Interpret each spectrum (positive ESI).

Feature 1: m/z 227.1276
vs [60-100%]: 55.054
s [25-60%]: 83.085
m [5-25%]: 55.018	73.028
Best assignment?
C12H19O4+; most likely C12H18O4 as [M+H]+. No structure assigned. RT 49.4 min.
Peaks:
m/z 55.018 C3H3O+
m/z 55.054 C4H7+
m/z 73.028 C3H5O2+
m/z 83.085 C6H11+
Ranked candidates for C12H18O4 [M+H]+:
1,6-Bis(acryloyloxy)hexane, C=CC(=O)OCCCCCCOC(=O)C=C: 0.49
(3-methyl-5-prop-2-enoyloxypentyl) prop-2-enoate, C=CC(=O)OCCC(C)CCOC(=O)C=C: 0.07
2-prop-2-enoyloxyhexyl prop-2-enoate, C=CC(=O)OCC(CCCC)OC(=O)C=C: 0.04
5-prop-2-enoyloxyhexyl prop-2-enoate, C=CC(=O)OCCCCC(C)OC(=O)C=C: 0.04
other: 0.36

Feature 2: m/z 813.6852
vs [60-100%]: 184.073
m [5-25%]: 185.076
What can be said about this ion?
[M+H]+ of SM 42:2;O2, C47H93N2O6P. RT 49.4 min.
Peaks:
m/z 184.073 C5H15NO4P+

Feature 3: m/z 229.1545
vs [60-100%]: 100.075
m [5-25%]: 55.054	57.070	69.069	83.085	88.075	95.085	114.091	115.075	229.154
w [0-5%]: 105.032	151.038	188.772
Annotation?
Ion formula probably C11H21N2O3+. RT 49.4 min.
Peaks:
m/z 55.054 C4H7+
m/z 57.070 C4H9+
m/z 69.069 C5H9+
m/z 83.085 C6H11+
m/z 88.075 C4H10NO+
m/z 95.085 C7H11+
m/z 100.075 C5H10NO+
m/z 105.032 C7H5O+
m/z 114.091 C6H12NO+
m/z 115.075 C6H11O2+
m/z 229.154 C11H21N2O3+ (precursor)

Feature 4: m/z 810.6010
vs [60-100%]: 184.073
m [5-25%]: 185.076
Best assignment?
PC 38:4, C46H84NO8P, [M+H]+; phosphatidylcholine by its class-specific fragments. RT 49.5 min.
Peaks:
m/z 184.073 C5H15NO4P+

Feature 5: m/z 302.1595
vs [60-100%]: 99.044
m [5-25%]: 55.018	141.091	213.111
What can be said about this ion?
C14H24NO6+; most likely C14H20O6 as [M+NH4]+. No structure assigned. RT 49.5 min.
Peaks:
m/z 55.018 C3H3O+
m/z 99.044 C5H7O2+
m/z 141.091 C8H13O2+
m/z 213.111 C11H17O4+ (C3H7NO2 lost)

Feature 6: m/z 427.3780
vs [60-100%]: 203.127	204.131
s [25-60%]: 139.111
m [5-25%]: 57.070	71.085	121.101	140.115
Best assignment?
C26H51O4+; most likely C26H50O4 as [M+H]+. No structure assigned. Class: Fatty Acyls. RT 49.5 min.
Peaks:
m/z 57.070 C4H9+
m/z 71.085 C5H11+
m/z 121.101 C9H13+
m/z 139.111 C9H15O+
m/z 203.127 C10H19O4+
Ranked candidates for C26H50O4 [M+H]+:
bis (2ethylhexyl) sebacate, CCCCC(CC)COC(=O)CCCCCCCCC(=O)OCC(CC)CCCC: 0.30
Dioctyl sebacate, CCCCCCCCOC(=O)CCCCCCCCC(=O)OCCCCCCCC: 0.18
bis(6-methylheptyl) decanedioate, CC(C)CCCCCOC(=O)CCCCCCCCC(=O)OCCCCCC(C)C: 0.05
bis(2-ethylhexyl) 2-ethyloctanedioate, CCCCC(CC)COC(=O)CCCCCC(CC)C(=O)OCC(CC)CCCC: 0.04
other: 0.43

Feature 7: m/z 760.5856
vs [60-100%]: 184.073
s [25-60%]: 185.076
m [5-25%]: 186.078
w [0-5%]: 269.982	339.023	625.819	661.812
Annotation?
Fragments are those of a phosphatidylcholine. Mass fits PC 34:1, C42H82NO8P, as [M+H]+. RT 49.5 min.
Peaks:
m/z 184.073 C5H15NO4P+

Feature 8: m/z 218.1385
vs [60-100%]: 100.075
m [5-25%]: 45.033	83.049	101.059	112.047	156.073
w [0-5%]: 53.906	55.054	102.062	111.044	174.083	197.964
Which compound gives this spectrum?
The ion is C10H20NO4+. RT 49.6 min.
Peaks:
m/z 45.033 C2H5O+
m/z 55.054 C4H7+
m/z 83.049 C5H7O+
m/z 100.075 C5H10NO+
m/z 101.059 C5H9O2+
m/z 111.044 C6H7O2+

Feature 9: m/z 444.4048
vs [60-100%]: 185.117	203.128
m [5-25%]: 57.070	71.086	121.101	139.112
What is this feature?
The ion is C26H54NO4+. Class: Fatty Acyls. RT 49.6 min.
Peaks:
m/z 57.070 C4H9+
m/z 71.086 C5H11+
m/z 121.101 C9H13+
m/z 139.112 C9H15O+
m/z 185.117 C10H17O3+
m/z 203.128 C10H19O4+

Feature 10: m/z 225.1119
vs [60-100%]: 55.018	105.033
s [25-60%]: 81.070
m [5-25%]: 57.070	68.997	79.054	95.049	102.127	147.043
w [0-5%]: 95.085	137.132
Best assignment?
C12H17O4+; most likely C12H16O4 as [M+H]+. No structure assigned. RT 49.6 min.
Peaks:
m/z 55.018 C3H3O+
m/z 57.070 C4H9+
m/z 68.997 C3HO2+
m/z 79.054 C6H7+
m/z 81.070 C6H9+
m/z 95.049 C6H7O+
m/z 95.085 C7H11+
m/z 105.033 C7H5O+
m/z 137.132 C10H17+ (C2O4 lost)
m/z 147.043 C9H7O2+ (C3H10O2 lost)
Ranked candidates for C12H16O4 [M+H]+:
(2-prop-2-enoyloxycyclohexyl) prop-2-enoate, C=CC(=O)OC1CCCCC1OC(=O)C=C: 0.10
(4-prop-2-enoyloxycyclohexyl) prop-2-enoate, C=CC(=O)OC1CCC(OC(=O)C=C)CC1: 0.08
(3-prop-2-enoyloxycyclohexyl) prop-2-enoate, C=CC(=O)OC1CCCC(OC(=O)C=C)C1: 0.03
other: 0.79

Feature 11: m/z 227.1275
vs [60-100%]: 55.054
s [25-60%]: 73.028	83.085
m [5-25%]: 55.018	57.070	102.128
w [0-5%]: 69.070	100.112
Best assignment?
C12H19O4+; most likely C12H18O4 as [M+H]+. No structure assigned. RT 49.6 min.
Peaks:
m/z 55.018 C3H3O+
m/z 55.054 C4H7+
m/z 57.070 C4H9+
m/z 69.070 C5H9+
m/z 73.028 C3H5O2+
m/z 83.085 C6H11+
Ranked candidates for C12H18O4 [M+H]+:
1,6-Bis(acryloyloxy)hexane, C=CC(=O)OCCCCCCOC(=O)C=C: 0.49
(3-methyl-5-prop-2-enoyloxypentyl) prop-2-enoate, C=CC(=O)OCCC(C)CCOC(=O)C=C: 0.07
2-prop-2-enoyloxyhexyl prop-2-enoate, C=CC(=O)OCC(CCCC)OC(=O)C=C: 0.04
5-prop-2-enoyloxyhexyl prop-2-enoate, C=CC(=O)OCCCCC(C)OC(=O)C=C: 0.04
other: 0.36

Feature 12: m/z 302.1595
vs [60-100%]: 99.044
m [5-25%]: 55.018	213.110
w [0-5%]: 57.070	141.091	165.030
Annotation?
C14H24NO6+; most likely C14H20O6 as [M+NH4]+. No structure assigned. RT 49.7 min.
Peaks:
m/z 55.018 C3H3O+
m/z 57.070 C4H9+
m/z 99.044 C5H7O2+
m/z 141.091 C8H13O2+

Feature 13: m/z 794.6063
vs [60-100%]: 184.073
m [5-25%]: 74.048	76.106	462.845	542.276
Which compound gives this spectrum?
ether phosphatidylcholine; PC O-38:5; C46H84NO7P; [M+H]+. RT 49.7 min.
Peaks:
m/z 184.073 C5H15NO4P+

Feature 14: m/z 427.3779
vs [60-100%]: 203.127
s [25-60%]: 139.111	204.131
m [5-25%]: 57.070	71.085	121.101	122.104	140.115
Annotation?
C26H51O4+; most likely C26H50O4 as [M+H]+. No structure assigned. Class: Fatty Acyls. RT 49.7 min.
Peaks:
m/z 57.070 C4H9+
m/z 71.085 C5H11+
m/z 121.101 C9H13+
m/z 139.111 C9H15O+
m/z 203.127 C10H19O4+
Ranked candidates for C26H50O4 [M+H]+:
bis (2ethylhexyl) sebacate, CCCCC(CC)COC(=O)CCCCCCCCC(=O)OCC(CC)CCCC: 0.30
Dioctyl sebacate, CCCCCCCCOC(=O)CCCCCCCCC(=O)OCCCCCCCC: 0.18
bis(6-methylheptyl) decanedioate, CC(C)CCCCCOC(=O)CCCCCCCCC(=O)OCCCCCC(C)C: 0.05
bis(2-ethylhexyl) 2-ethyloctanedioate, CCCCC(CC)COC(=O)CCCCCC(CC)C(=O)OCC(CC)CCCC: 0.04
other: 0.43

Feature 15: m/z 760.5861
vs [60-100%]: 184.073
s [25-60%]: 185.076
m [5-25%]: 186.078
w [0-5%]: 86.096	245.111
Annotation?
Level 3: PC 34:1 | C42H82NO8P | [M+H]+. RT 49.7 min.
Peaks:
m/z 86.096 C5H12N+
m/z 184.073 C5H15NO4P+

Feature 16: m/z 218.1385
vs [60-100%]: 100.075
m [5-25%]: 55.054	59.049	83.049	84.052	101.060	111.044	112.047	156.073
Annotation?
The ion is C10H20NO4+. RT 49.8 min.
Peaks:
m/z 55.054 C4H7+
m/z 59.049 C3H7O+
m/z 83.049 C5H7O+
m/z 100.075 C5H10NO+
m/z 101.060 C5H9O2+
m/z 111.044 C6H7O2+

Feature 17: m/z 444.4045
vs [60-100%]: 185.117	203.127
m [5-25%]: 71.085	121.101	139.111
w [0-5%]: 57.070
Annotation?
The ion is C26H54NO4+. Class: Fatty Acyls. RT 49.8 min.
Peaks:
m/z 57.070 C4H9+
m/z 71.085 C5H11+
m/z 121.101 C9H13+
m/z 139.111 C9H15O+
m/z 185.117 C10H17O3+
m/z 203.127 C10H19O4+

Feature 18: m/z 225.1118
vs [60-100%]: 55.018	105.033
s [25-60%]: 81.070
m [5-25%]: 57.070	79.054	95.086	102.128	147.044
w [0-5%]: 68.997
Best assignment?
C12H17O4+; most likely C12H16O4 as [M+H]+. No structure assigned. RT 49.9 min.
Peaks:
m/z 55.018 C3H3O+
m/z 57.070 C4H9+
m/z 68.997 C3HO2+
m/z 79.054 C6H7+
m/z 81.070 C6H9+
m/z 95.086 C7H11+
m/z 105.033 C7H5O+
m/z 147.044 C9H7O2+ (C3H10O2 lost)
Ranked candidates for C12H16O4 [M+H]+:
(2-prop-2-enoyloxycyclohexyl) prop-2-enoate, C=CC(=O)OC1CCCCC1OC(=O)C=C: 0.10
(4-prop-2-enoyloxycyclohexyl) prop-2-enoate, C=CC(=O)OC1CCC(OC(=O)C=C)CC1: 0.08
(3-prop-2-enoyloxycyclohexyl) prop-2-enoate, C=CC(=O)OC1CCCC(OC(=O)C=C)C1: 0.03
other: 0.79

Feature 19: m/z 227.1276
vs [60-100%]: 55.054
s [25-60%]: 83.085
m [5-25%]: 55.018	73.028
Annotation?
C12H19O4+; most likely C12H18O4 as [M+H]+. No structure assigned. RT 49.9 min.
Peaks:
m/z 55.018 C3H3O+
m/z 55.054 C4H7+
m/z 73.028 C3H5O2+
m/z 83.085 C6H11+
Ranked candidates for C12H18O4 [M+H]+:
1,6-Bis(acryloyloxy)hexane, C=CC(=O)OCCCCCCOC(=O)C=C: 0.49
(3-methyl-5-prop-2-enoyloxypentyl) prop-2-enoate, C=CC(=O)OCCC(C)CCOC(=O)C=C: 0.07
2-prop-2-enoyloxyhexyl prop-2-enoate, C=CC(=O)OCC(CCCC)OC(=O)C=C: 0.04
5-prop-2-enoyloxyhexyl prop-2-enoate, C=CC(=O)OCCCCC(C)OC(=O)C=C: 0.04
other: 0.36

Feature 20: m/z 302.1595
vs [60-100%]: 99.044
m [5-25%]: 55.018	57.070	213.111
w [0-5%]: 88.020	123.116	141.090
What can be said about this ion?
C14H24NO6+; most likely C14H20O6 as [M+NH4]+. No structure assigned. RT 49.9 min.
Peaks:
m/z 55.018 C3H3O+
m/z 57.070 C4H9+
m/z 99.044 C5H7O2+
m/z 123.116 C9H15+
m/z 141.090 C8H13O2+
m/z 213.111 C11H17O4+ (C3H7NO2 lost)

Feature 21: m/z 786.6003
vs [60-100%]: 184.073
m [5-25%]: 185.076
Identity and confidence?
Fragments are those of a phosphatidylcholine. Mass fits PC 36:2, C44H84NO8P, as [M+H]+. RT 49.9 min.
Peaks:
m/z 184.073 C5H15NO4P+

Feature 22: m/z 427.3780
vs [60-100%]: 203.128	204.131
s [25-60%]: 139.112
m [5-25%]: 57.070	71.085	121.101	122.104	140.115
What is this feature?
C26H51O4+; most likely C26H50O4 as [M+H]+. No structure assigned. Class: Fatty Acyls. RT 50.0 min.
Peaks:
m/z 57.070 C4H9+
m/z 71.085 C5H11+
m/z 121.101 C9H13+
m/z 139.112 C9H15O+
m/z 203.128 C10H19O4+
Ranked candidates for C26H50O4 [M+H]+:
bis (2ethylhexyl) sebacate, CCCCC(CC)COC(=O)CCCCCCCCC(=O)OCC(CC)CCCC: 0.30
Dioctyl sebacate, CCCCCCCCOC(=O)CCCCCCCCC(=O)OCCCCCCCC: 0.18
bis(6-methylheptyl) decanedioate, CC(C)CCCCCOC(=O)CCCCCCCCC(=O)OCCCCCC(C)C: 0.05
bis(2-ethylhexyl) 2-ethyloctanedioate, CCCCC(CC)COC(=O)CCCCCC(CC)C(=O)OCC(CC)CCCC: 0.04
other: 0.43

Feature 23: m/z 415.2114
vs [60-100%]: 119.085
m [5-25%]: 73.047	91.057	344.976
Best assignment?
The ion is C24H31O6+. RT 50.0 min.
Peaks:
m/z 119.085 C9H11+
Ranked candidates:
Schizandrin, COc1cc2c(c(OC)c1OC)-c1c(cc(OC)c(OC)c1OC)CC(C)(O)C(C)C2 as [M+H-H2O]+: 0.30
CCc1ccc(C2OC3COC(c4ccc(CC)cc4)OC3C(C(O)CO)O2)cc1 as [M+H]+: 0.03
other: 0.67

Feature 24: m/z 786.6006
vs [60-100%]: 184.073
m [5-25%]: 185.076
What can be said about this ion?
The ion is C44H85NO8P+. Class: Glycerophospholipids. RT 50.0 min.
Peaks:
m/z 184.073 C5H15NO4P+

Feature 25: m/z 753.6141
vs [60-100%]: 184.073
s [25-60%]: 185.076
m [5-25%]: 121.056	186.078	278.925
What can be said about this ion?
Not annotated. RT 50.1 min.

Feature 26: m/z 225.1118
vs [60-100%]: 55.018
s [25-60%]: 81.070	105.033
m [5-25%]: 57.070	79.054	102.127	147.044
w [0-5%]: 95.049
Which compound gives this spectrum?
C12H17O4+; most likely C12H16O4 as [M+H]+. No structure assigned. RT 50.1 min.
Peaks:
m/z 55.018 C3H3O+
m/z 57.070 C4H9+
m/z 79.054 C6H7+
m/z 81.070 C6H9+
m/z 95.049 C6H7O+
m/z 105.033 C7H5O+
m/z 147.044 C9H7O2+ (C3H10O2 lost)
Ranked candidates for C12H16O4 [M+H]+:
(2-prop-2-enoyloxycyclohexyl) prop-2-enoate, C=CC(=O)OC1CCCCC1OC(=O)C=C: 0.10
(4-prop-2-enoyloxycyclohexyl) prop-2-enoate, C=CC(=O)OC1CCC(OC(=O)C=C)CC1: 0.08
(3-prop-2-enoyloxycyclohexyl) prop-2-enoate, C=CC(=O)OC1CCCC(OC(=O)C=C)C1: 0.03
other: 0.79

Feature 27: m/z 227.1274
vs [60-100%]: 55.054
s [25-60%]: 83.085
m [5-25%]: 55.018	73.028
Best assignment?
C12H19O4+; most likely C12H18O4 as [M+H]+. No structure assigned. RT 50.1 min.
Peaks:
m/z 55.018 C3H3O+
m/z 55.054 C4H7+
m/z 73.028 C3H5O2+
m/z 83.085 C6H11+
Ranked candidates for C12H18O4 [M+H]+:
1,6-Bis(acryloyloxy)hexane, C=CC(=O)OCCCCCCOC(=O)C=C: 0.49
(3-methyl-5-prop-2-enoyloxypentyl) prop-2-enoate, C=CC(=O)OCCC(C)CCOC(=O)C=C: 0.07
2-prop-2-enoyloxyhexyl prop-2-enoate, C=CC(=O)OCC(CCCC)OC(=O)C=C: 0.04
5-prop-2-enoyloxyhexyl prop-2-enoate, C=CC(=O)OCCCCC(C)OC(=O)C=C: 0.04
other: 0.36

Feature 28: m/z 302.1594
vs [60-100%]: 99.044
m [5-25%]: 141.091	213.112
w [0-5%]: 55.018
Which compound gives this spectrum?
C14H24NO6+; most likely C14H20O6 as [M+NH4]+. No structure assigned. RT 50.1 min.
Peaks:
m/z 55.018 C3H3O+
m/z 99.044 C5H7O2+
m/z 141.091 C8H13O2+
m/z 213.112 C11H17O4+ (C3H7NO2 lost)

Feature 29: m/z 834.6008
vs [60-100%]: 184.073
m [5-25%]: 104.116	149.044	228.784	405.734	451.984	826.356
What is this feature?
Fragments are those of a phosphatidylcholine. Mass fits PC 40:6, C48H84NO8P, as [M+H]+. Sum composition; the individual chains are not resolved. RT 50.1 min.
Peaks:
m/z 149.044 C5H9O5+
m/z 184.073 C5H15NO4P+

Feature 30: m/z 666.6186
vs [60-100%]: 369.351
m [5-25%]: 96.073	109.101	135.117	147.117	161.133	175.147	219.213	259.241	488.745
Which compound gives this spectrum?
Fragments are those of a cholesteryl ester. Mass fits CE 18:2, C45H76O2, as [M+NH4]+. Double-bond position and branching are not determined. RT 50.1 min.
Peaks:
m/z 109.101 C8H13+
m/z 135.117 C10H15+
m/z 147.117 C11H15+
m/z 161.133 C12H17+
m/z 175.147 C13H19+
m/z 259.241 C19H31+
m/z 369.351 C27H45+

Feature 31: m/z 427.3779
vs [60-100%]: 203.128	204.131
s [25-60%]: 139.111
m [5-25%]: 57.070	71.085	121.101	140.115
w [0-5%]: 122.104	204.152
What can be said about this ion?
C26H51O4+; most likely C26H50O4 as [M+H]+. No structure assigned. Class: Fatty Acyls. RT 50.2 min.
Peaks:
m/z 57.070 C4H9+
m/z 71.085 C5H11+
m/z 121.101 C9H13+
m/z 139.111 C9H15O+
m/z 203.128 C10H19O4+
Ranked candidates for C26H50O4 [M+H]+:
bis (2ethylhexyl) sebacate, CCCCC(CC)COC(=O)CCCCCCCCC(=O)OCC(CC)CCCC: 0.30
Dioctyl sebacate, CCCCCCCCOC(=O)CCCCCCCCC(=O)OCCCCCCCC: 0.18
bis(6-methylheptyl) decanedioate, CC(C)CCCCCOC(=O)CCCCCCCCC(=O)OCCCCCC(C)C: 0.05
bis(2-ethylhexyl) 2-ethyloctanedioate, CCCCC(CC)COC(=O)CCCCCC(CC)C(=O)OCC(CC)CCCC: 0.04
other: 0.43

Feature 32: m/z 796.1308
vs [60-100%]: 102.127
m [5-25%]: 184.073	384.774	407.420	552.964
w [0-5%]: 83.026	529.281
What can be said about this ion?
Unknown. RT 50.2 min.

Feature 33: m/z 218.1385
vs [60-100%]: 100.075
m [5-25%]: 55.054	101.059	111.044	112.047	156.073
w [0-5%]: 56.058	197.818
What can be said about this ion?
The ion is C10H20NO4+. RT 50.2 min.
Peaks:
m/z 55.054 C4H7+
m/z 100.075 C5H10NO+
m/z 101.059 C5H9O2+
m/z 111.044 C6H7O2+

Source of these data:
Species: Homo sapiens
Acquired on: Orbitrap Eclipse
Preparation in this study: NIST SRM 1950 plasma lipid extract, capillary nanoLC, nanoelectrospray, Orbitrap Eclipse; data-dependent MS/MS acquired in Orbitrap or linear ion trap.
Run details: material: plasma (NIST SRM 1950 reference material)
Study: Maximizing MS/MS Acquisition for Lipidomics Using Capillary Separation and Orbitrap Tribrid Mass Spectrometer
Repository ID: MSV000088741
